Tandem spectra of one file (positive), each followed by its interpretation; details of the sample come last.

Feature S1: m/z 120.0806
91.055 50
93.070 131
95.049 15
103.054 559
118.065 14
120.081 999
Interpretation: The ion is C8H10N+. Likely class: Organonitrogen compounds. Confidence 1.00. Retention time: 5.5 min.
Peak assignments: 91.055: C7H7+; 93.070: C7H9+; 103.054: C8H7+; 120.081: C8H10N+ (precursor)

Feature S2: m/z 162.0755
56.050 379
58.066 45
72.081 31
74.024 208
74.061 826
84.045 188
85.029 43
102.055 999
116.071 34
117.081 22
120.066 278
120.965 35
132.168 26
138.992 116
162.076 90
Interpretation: Ion C6H12NO4+, likely [M+H]+ of C6H11NO4; structure open. Likely class: Carboxylic acids and derivatives. Confidence 0.97. Retention time: 6.5 min.
Peak assignments: 56.050: C3H6N+; 58.066: C3H8N+; 74.024: C2H4NO2+; 74.061: C3H8NO+; 84.045: C4H6NO+; 85.029: C4H5O2+; 102.055: C4H8NO2+; 120.066: C4H10NO3+; 162.076: C6H12NO4+ (precursor)
Chance of each structure for C6H11NO4 [M+H]+: O-Acetyl-L-homoserine, CC(=O)OCCC(N)C(=O)O, p=0.33; not listed, p=0.67

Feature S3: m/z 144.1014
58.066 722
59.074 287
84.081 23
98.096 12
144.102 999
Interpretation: The ion is C7H14NO2+. Confidence 1.00. Retention time: 8.5 min.
Peak assignments: 58.066: C3H8N+; 144.102: C7H14NO2+ (precursor)

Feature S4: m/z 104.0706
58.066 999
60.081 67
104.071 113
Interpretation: Ion C4H10NO2+, likely [M+H]+ of C4H9NO2; structure open. Likely class: Carboxylic acids and derivatives. Confidence 0.98. Retention time: 7.0 min.
Peak assignments: 58.066: C3H8N+; 60.081: C3H10N+; 104.071: C4H10NO2+ (precursor)
Chance of each structure for C4H9NO2 [M+H]+: 2-aminobutyric acid, CCC(N)C(=O)O, p=0.14; Dimethylglycine, CN(C)CC(=O)O, p=0.04; N-Ethylglycine, CCNCC(=O)O, p=0.03; not listed, p=0.79

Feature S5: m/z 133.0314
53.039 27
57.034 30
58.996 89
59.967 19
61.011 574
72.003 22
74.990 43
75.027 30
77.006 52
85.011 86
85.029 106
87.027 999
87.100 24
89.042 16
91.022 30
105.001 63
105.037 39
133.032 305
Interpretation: The ion is C5H9O2S+. Likely class: Lactones. Confidence 1.00. Retention time: 6.2 min.
Peak assignments: 58.996: C2H3S+; 61.011: C2H5S+; 74.990: C2H3OS+; 77.006: C2H5OS+; 85.011: C4H5S+; 85.029: C4H5O2+; 87.027: C4H7S+; 105.001: C3H5O2S+; 133.032: C5H9O2S+ (precursor)

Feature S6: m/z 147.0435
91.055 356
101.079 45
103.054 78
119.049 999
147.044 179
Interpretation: The ion is C9H7O2+. Possibly formed in the source. Confidence 1.00. Retention time: 7.1 min.
Peak assignments: 91.055: C7H7+; 103.054: C8H7+; 119.049: C8H7O+; 147.044: C9H7O2+ (precursor)

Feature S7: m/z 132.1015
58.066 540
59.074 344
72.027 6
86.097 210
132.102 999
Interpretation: The ion is C6H14NO2+. Confidence 1.00. Retention time: 5.8 min.
Peak assignments: 58.066: C3H8N+; 86.097: C5H12N+; 132.102: C6H14NO2+ (precursor)
Chance of each structure for C6H13NO2 [M+H]+: Alanine betaine, CC(C(=O)[O-])[N+](C)(C)C, p=0.27; not listed, p=0.73

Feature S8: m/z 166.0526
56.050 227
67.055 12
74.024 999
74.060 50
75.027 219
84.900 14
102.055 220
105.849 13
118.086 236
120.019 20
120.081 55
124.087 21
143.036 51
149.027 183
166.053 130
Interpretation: [M+H]+, C5H11NO3S, CS(=O)CCC(N)C(=O)O, Methionine sulfoxide [level 2]. Class: Carboxylic acids and derivatives. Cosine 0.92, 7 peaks. Retention time: 8.8 min.
Peak assignments: 56.050: C3H6N+; 74.024: C2H4NO2+; 74.060: C3H8NO+; 102.055: C4H8NO2+ (*CCC(N)C(=O)O); 149.027: C5H9O3S+; 166.053: C5H12NO3S+ (precursor)

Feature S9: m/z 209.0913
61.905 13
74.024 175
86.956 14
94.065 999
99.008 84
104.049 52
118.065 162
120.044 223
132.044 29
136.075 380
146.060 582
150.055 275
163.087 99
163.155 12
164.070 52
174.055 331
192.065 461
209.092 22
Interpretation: Neutral formula C10H12N2O3 ([M+H]+); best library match Kynurenine, SMILES C(=O)(CC(N)C(=O)O)c1ccccc1N. Class: Organic oxygen compounds > Organooxygen compounds. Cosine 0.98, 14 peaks. Retention time: 5.5 min.
Peak assignments: 74.024: C2H4NO2+; 94.065: C6H8N+ (*c1ccccc1N); 99.008: C4H3O3+; 104.049: C7H6N+; 118.065: C8H8N+; 120.044: C7H6NO+ (*C(=O)c1ccccc1N); 132.044: C8H6NO+; 136.075: C8H10NO+ (*CC(=O)c1ccccc1N); 146.060: C9H8NO+; 150.055: C8H8NO2+; 163.087: C9H11N2O+; 164.070: C9H10NO2+; 174.055: C10H8NO2+; 192.065: C10H10NO3+; 209.092: C10H13N2O3+ (precursor)

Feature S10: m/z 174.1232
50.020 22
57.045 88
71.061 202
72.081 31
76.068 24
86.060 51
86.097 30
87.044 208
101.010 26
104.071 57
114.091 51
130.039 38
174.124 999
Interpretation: Ion C7H16N3O2+, likely [M+H]+ of C7H15N3O2; structure open. Likely class: Carboxylic acids and derivatives. Confidence 0.94. Retention time: 7.2 min.
Peak assignments: 57.045: C2H5N2+; 71.061: C3H7N2+; 72.081: C4H10N+; 86.060: C4H8NO+; 86.097: C5H12N+; 87.044: C4H7O2+; 104.071: C4H10NO2+; 114.091: C6H12NO+; 174.124: C7H16N3O2+ (precursor)
Chance of each structure for C7H15N3O2 [M+H]+: CN=C(NC)NCCCC(=O)O (in silico), p=0.21; not listed, p=0.79

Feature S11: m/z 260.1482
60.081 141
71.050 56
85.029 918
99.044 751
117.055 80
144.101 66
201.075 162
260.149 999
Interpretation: Fragments are those of a acylcarnitine. Mass fits CAR 5:1;O, C12H21NO5, as [M+H]+. Only the carbons, unsaturation and extra oxygens of the chain are known. Retention time: 6.2 min.
Peak assignments: 60.081: C3H10N+; 71.050: C4H7O+; 85.029: C4H5O2+; 99.044: C5H7O2+; 117.055: C5H9O3+; 144.101: C7H14NO2+; 201.075: C9H13O5+; 260.149: C12H22NO5+ (precursor)

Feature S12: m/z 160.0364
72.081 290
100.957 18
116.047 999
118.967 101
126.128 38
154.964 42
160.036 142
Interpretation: Ion C7H7NNaO2+, likely [M+Na]+ of C7H7NO2; structure open. Confidence 0.96. Retention time: 6.3 min.
Peak assignments: 116.047: C6H7NNa+; 160.036: C7H7NNaO2+ (precursor)
Chance of each structure for C7H7NO2 [M+Na]+: 2-Pyridylacetic acid, O=C(O)Cc1ccccn1, p=0.22; phenylcarbamic acid, O=C(O)Nc1ccccc1, p=0.03; not listed, p=0.75

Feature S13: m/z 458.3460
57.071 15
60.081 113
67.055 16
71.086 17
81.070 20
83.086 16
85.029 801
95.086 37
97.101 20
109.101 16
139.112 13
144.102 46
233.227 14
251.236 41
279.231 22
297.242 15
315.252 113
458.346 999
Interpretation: Level 3: CAR 18:1;O2 | C25H47NO6 | [M+H]+. Retention time: 5.6 min.
Peak assignments: 60.081: C3H10N+; 85.029: C4H5O2+; 95.086: C7H11+; 144.102: C7H14NO2+; 251.236: C17H31O+; 315.252: C18H35O4+; 458.346: C25H48NO6+ (precursor)

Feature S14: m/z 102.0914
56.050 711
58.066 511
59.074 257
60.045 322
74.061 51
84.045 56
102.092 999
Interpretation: The ion is C5H12NO+. Possibly formed in the source. Confidence 1.00. Retention time: 8.6 min.
Peak assignments: 56.050: C3H6N+; 58.066: C3H8N+; 60.045: C2H6NO+; 74.061: C3H8NO+; 102.092: C5H12NO+ (precursor)

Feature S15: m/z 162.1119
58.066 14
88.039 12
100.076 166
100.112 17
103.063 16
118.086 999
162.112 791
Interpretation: The ion is C7H16NO3+. Confidence 0.99. Retention time: 5.6 min.
Peak assignments: 100.076: C5H10NO+; 118.086: C5H12NO2+; 162.112: C7H16NO3+ (precursor)

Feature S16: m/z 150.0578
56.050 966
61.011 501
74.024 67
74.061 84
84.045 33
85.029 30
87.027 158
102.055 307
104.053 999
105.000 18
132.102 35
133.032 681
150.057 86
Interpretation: Methionine, C5H11NO2S, [M+H]+, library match (level 2). SMILES CSCCC(N)C(=O)O. Belongs to Organic acids and derivatives > Carboxylic acids and derivatives. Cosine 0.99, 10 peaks. Retention time: 6.4 min.
Peak assignments: 56.050: C3H6N+; 61.011: C2H5S+; 74.024: C2H4NO2+; 74.061: C3H8NO+; 84.045: C4H6NO+; 85.029: C4H5O2+; 87.027: C4H7S+; 102.055: C4H8NO2+; 104.053: C4H10NS+; 133.032: C5H9O2S+; 150.057: C5H12NO2S+ (precursor)

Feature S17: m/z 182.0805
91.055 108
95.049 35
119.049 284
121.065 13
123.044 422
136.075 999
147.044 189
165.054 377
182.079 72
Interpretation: Tyrosine, C9H11NO3, [M+H]+, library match (level 2). SMILES c1(CC(N)C(=O)O)ccc(O)cc1. (Carboxylic acids and derivatives). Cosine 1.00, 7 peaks. Retention time: 6.9 min.
Peak assignments: 91.055: C7H7+; 95.049: C6H7O+; 119.049: C8H7O+; 123.044: C7H7O2+; 136.075: C8H10NO+; 147.044: C9H7O2+; 165.054: C9H9O3+; 182.079: C9H12NO3+ (precursor)

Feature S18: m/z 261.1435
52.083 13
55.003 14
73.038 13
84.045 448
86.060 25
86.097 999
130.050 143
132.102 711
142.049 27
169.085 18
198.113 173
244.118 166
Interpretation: Neutral formula C11H20N2O5 ([M+H]+); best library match gamma-Glutamylleucine, SMILES CC(C)CC(NC(=O)CCC(N)C(=O)O)C(=O)O. No standard was run, so an isomer is possible. Class: Organic acids and derivatives / Carboxylic acids and derivatives. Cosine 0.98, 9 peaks. Retention time: 8.7 min.
Peak assignments: 84.045: C4H6NO+; 86.060: C4H8NO+; 86.097: C5H12N+; 130.050: C5H8NO3+; 132.102: C6H14NO2+; 142.049: C6H8NO3+; 198.113: C10H16NO3+; 244.118: C11H18NO5+

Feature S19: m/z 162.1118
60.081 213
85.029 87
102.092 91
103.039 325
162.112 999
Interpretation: The ion is C7H16NO3+. Confidence 1.00. Retention time: 8.3 min.
Peak assignments: 60.081: C3H10N+; 85.029: C4H5O2+; 102.092: C5H12NO+; 103.039: C4H7O3+; 162.112: C7H16NO3+ (precursor)

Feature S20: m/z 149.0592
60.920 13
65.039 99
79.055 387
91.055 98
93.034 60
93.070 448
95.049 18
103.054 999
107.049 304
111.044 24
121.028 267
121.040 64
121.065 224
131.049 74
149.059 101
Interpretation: The ion is C9H9O2+. Confidence 1.00. Retention time: 5.4 min.
Peak assignments: 65.039: C5H5+; 79.055: C6H7+; 91.055: C7H7+; 93.034: C6H5O+; 93.070: C7H9+; 103.054: C8H7+; 107.049: C7H7O+; 121.028: C7H5O2+; 121.065: C8H9O+; 131.049: C9H7O+; 149.059: C9H9O2+ (precursor)

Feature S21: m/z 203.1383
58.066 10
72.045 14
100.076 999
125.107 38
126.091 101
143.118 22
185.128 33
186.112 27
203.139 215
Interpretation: The ion is C9H19N2O3+. Likely class: Carboxylic acids and derivatives. Confidence 1.00. Retention time: 8.5 min.
Peak assignments: 100.076: C5H10NO+; 126.091: C7H12NO+; 203.139: C9H19N2O3+ (precursor)

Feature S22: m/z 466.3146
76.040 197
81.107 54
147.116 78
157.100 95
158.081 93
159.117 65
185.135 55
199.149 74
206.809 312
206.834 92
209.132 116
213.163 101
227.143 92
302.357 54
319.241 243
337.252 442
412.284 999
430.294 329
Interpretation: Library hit: glycocholic acid; C26H43NO6; [M+H]+; CC(CCC(=O)NCC(=O)O)C1CCC2C3C(O)CC4CC(O)CCC4(C)C3CC(O)C12C. Belongs to Lipids and lipid-like molecules / Steroids and steroid derivatives. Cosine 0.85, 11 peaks. Retention time: 5.4 min.
Peak assignments: 76.040: C2H6NO2+; 158.081: C7H12NO3+ (*C(C)CCC(=O)NCC(=O)O); 159.117: C12H15+; 199.149: C15H19+; 209.132: C16H17+; 227.143: C16H19O+; 319.241: C24H31+; 337.252: C24H33O+; 412.284: C26H38NO3+; 430.294: C26H40NO4+

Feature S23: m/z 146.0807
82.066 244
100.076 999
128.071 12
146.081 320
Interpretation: Ion C6H12NO3+, likely [M+H]+ of C6H11NO3; structure open. Likely class: Carboxylic acids and derivatives. Confidence 0.99. Retention time: 7.2 min.
Peak assignments: 82.066: C5H8N+; 100.076: C5H10NO+; 146.081: C6H12NO3+ (precursor)
Chance of each structure for C6H11NO3 [M+H]+: CN1CC(O)CC1C(=O)O, p=0.30; O=C(O)C1CCC(O)CN1, p=0.09; not listed, p=0.61

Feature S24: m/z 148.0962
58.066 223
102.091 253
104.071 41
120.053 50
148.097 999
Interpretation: The ion is C6H14NO3+. Likely class: Carboxylic acids and derivatives. Confidence 0.99. Retention time: 6.9 min.
Peak assignments: 58.066: C3H8N+; 102.091: C5H12NO+; 104.071: C4H10NO2+; 148.097: C6H14NO3+ (precursor)

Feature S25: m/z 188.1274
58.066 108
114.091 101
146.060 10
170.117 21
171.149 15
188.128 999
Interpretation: Ion C9H18NO3+, likely [M+H]+ of C9H17NO3; structure open. Confidence 0.91. Retention time: 7.1 min.
Peak assignments: 58.066: C3H8N+; 114.091: C6H12NO+; 170.117: C9H16NO2+; 188.128: C9H18NO3+ (precursor)

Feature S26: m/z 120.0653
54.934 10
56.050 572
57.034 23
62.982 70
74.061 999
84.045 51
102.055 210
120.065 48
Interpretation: Ion C4H10NO3+, likely [M+H]+ of C4H9NO3; structure open. Likely class: Carboxylic acids and derivatives. Confidence 1.00. Retention time: 8.3 min.
Peak assignments: 56.050: C3H6N+; 74.061: C3H8NO+; 84.045: C4H6NO+; 102.055: C4H8NO2+; 120.065: C4H10NO3+ (precursor)
Chance of each structure for C4H9NO3 [M+H]+: threonine, CC(O)C(N)C(=O)O, p=0.16; not listed, p=0.84

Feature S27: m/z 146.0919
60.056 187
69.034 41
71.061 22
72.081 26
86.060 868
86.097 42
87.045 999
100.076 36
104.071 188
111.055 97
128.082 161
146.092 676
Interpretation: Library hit: 4-guanidinobutanoic acid; C5H11N3O2; [M+H]+; C(=O)(O)CCCNC(=N)N. Compound class: Organic acids and derivatives / Carboxylic acids and derivatives. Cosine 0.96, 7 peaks. Retention time: 8.8 min.
Peak assignments: 69.034: C4H5O+; 86.060: C4H8NO+; 87.045: C4H7O2+ (*CCCC(=O)O); 104.071: C4H10NO2+; 111.055: C5H7N2O+; 128.082: C5H10N3O+; 146.092: C5H12N3O2+ (precursor)

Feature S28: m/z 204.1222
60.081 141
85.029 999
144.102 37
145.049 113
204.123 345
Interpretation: The ion is C9H18NO4+. Likely class: Carboxylic acids and derivatives. Confidence 1.00. Retention time: 6.8 min.
Peak assignments: 60.081: C3H10N+; 85.029: C4H5O2+; 145.049: C6H9O4+; 204.123: C9H18NO4+ (precursor)

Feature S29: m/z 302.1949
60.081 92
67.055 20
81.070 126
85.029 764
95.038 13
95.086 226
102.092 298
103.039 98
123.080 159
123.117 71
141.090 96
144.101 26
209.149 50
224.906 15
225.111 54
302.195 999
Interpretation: Fragments are those of a acylcarnitine. Mass fits CAR 8:1;O, C15H27NO5, as [M+H]+. Retention time: 6.2 min.
Peak assignments: 60.081: C3H10N+; 81.070: C6H9+; 85.029: C4H5O2+; 95.086: C7H11+; 102.092: C5H12NO+; 103.039: C4H7O3+; 123.080: C8H11O+; 123.117: C9H15+; 141.090: C8H13O2+; 302.195: C15H28NO5+ (precursor)

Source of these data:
Source: Homo sapiens
Acquired on: Q-Exactive HF
Run details: time: before training; treatment: before mindfulness training (control)
Study: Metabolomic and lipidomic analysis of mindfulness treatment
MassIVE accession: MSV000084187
